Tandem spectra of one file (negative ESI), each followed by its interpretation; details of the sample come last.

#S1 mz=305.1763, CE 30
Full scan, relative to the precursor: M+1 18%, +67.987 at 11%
305.1760[652] "precursor"
122.0328[27]
121.0294[1000] "C7H5O2- (C11H20O2 lost)"
120.0216[53]
Result: C18H25O4-; most likely C18H26O4 as [M-H]-. No structure assigned. Retention time: 851 s.
Structure candidates for C18H26O4 [M-H]-, most likely first: 4-(8-methylnonoxycarbonyl)benzoic acid, CC(C)CCCCCCCOC(=O)c1ccc(C(=O)O)cc1 10% | 4-(2-propylheptoxycarbonyl)benzoic acid, CCCCCC(CCC)COC(=O)c1ccc(C(=O)O)cc1 5% | none of these 85%

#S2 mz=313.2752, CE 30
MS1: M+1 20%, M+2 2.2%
313.2751[1000] "precursor"
311.2588[9]
295.2646[14] "C19H35O2- (H2O lost)"
267.2694[12] "C18H35O- (CH2O2 lost)"
155.1440[11] "C10H19O- (C9H18O2 lost)"
141.1282[8] "C9H17O- (C10H20O2 lost)"
Result: Ion formula C19H37O3-; adduct and structure open. Retention time: 856 s.

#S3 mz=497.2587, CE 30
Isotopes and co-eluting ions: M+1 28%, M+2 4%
497.2581[1000] "precursor"
418.3075[24]
417.3013[160] "C26H41O4- (SO3 lost)"
395.2645[18]
243.0334[50] "C10H11O5S-"
163.0765[137] "C10H11O2-"
141.9551[16]
96.9600[51] "HO4S-"
80.9652[41] "HO3S-"
79.9574[471]
Result: C26H41O7S-; most likely C26H42O7S as [M-H]-. No structure assigned. Retention time: 858 s.
Structure candidates for C26H42O7S [M-H]-, most likely first: Cc1c(C)c2c(c(C)c1OS(=O)(=O)O)CCC(C)(CCCC(C)CCCC(C)CCC(=O)O)O2 (in silico) 21% | none of these 79%

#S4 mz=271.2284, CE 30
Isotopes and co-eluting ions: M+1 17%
271.2281[1000] "precursor"
253.2173[12]
226.2263[34]
225.2227[520] "C15H29O- (CH2O2 lost)"
223.2074[19]
180.9478[15]
Result: Ion formula C16H31O3-; adduct and structure open. Retention time: 865 s.

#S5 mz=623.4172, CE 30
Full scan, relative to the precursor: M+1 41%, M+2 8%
623.4172[1000] "precursor"
448.3874[60]
447.3849[386] "C29H51O3- (C6H8O6 lost)"
446.3779[44]
432.3613[76] "C28H48O3-•"
179.1079[32] "C11H15O2-"
175.0246[100] "C6H7O6-"
163.0768[30] "C10H11O2-"
150.0687[221] "C9H10O2-•"
129.0194[29] "C5H5O4-"
117.0196[41] "C4H5O4-"
115.0036[24] "C4H3O4-"
113.0245[362] "C5H5O3-"
103.0037[43] "C3H3O4-"
99.0087[83] "C4H3O3-"
95.0136[52] "C5H3O2-"
89.0245[23] "C3H5O3-"
87.0087[41] "C3H3O3-"
85.0296[211] "C4H5O2-"
75.0087[128] "C2H3O3-"
71.0138[89] "C3H3O2-"
59.0139[78] "C2H3O2-"
Result: Ion formula C35H59O9-; adduct and structure open. Retention time: 866 s.

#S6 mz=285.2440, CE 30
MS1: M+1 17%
285.2438[929] "precursor"
59.0139[1000] "C2H3O2-"
Result: Ion formula C17H33O3-; adduct and structure open. Class: Fatty Acyls. Retention time: 866 s.

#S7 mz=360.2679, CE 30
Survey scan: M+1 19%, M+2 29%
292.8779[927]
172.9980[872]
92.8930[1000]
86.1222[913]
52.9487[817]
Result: Not annotated. Retention time: 871 s.

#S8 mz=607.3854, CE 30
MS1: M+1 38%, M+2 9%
607.3848[1000] "precursor"
468.1742[18]
431.3547[47]
191.1081[69] "C12H15O2-"
176.0840[154] "C11H12O2-•"
175.0245[120] "C6H7O6-"
150.0649[27]
149.0607[531] "C9H9O2-"
129.0188[30] "C5H5O4-"
117.0192[57] "C4H5O4-"
115.0039[32] "C4H3O4-"
113.0243[510] "C5H5O3-"
103.0034[34] "C3H3O4-"
99.0087[165] "C4H3O3-"
95.0136[89] "C5H3O2-"
89.0244[41] "C3H5O3-"
87.0084[56] "C3H3O3-"
85.0294[333] "C4H5O2-"
75.0087[194] "C2H3O3-"
72.9930[30] "C2HO3-"
71.0138[120] "C3H3O2-"
59.0139[164] "C2H3O2-"
Result: C34H55O9-; most likely C34H56O9 as [M-H]-. No structure assigned. Retention time: 885 s.

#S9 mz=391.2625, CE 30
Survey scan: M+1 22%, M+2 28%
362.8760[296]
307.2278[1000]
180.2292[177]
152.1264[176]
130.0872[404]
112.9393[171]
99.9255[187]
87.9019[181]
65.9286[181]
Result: Unassigned. Retention time: 890 s.

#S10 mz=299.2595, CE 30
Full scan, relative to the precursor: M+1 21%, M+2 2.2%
299.2593[1000] "precursor"
281.2118[20]
253.2538[279] "C17H33O- (CH2O2 lost)"
56.9960[22]
Result: Ion formula C18H35O3-; adduct and structure open. Retention time: 911 s.

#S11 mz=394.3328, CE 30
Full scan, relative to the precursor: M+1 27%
394.3325[1000] "precursor"
350.3429[42] "C23H44NO- (CO2 lost)"
130.0872[897] "C6H12NO2-"
Result: C24H44NO3-; most likely C24H45NO3 as [M-H]-. No structure assigned. Retention time: 914 s.

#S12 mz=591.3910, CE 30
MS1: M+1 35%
591.3907[1000] "precursor"
546.9001[26]
415.3583[114] "C28H47O2- (C6H8O6 lost)"
400.3341[117] "C27H44O2-•"
385.6702[29]
338.2512[28]
219.8053[27]
175.0248[98] "C6H7O6-"
149.0609[319] "C9H9O2-"
117.0198[75] "C4H5O4-"
113.0245[552] "C5H5O3-"
99.0087[117] "C4H3O3-"
95.0137[52] "C5H3O2-"
89.0244[50] "C3H5O3-"
87.0087[55] "C3H3O3-"
85.0295[292] "C4H5O2-"
77.0966[26]
75.0089[199] "C2H3O3-"
72.9930[38] "C2HO3-"
71.0139[67] "C3H3O2-"
59.0139[130] "C2H3O2-"
Result: C34H55O8-; most likely C34H56O8 as [M-H]-. No structure assigned. Class: Prenol lipids. Retention time: 966 s.
Structure candidates for C34H56O8 [M-H]-, most likely first: Cc1c(OC2OC(C(=O)O)C(O)C(O)C2O)cc2c(c1C)OC(C)(CCCC(C)CCCC(C)CCCC(C)C)CC2 (in silico) 15% | none of these 85%

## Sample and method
Acquired on: Thermo Scientific Q Exactive Plus
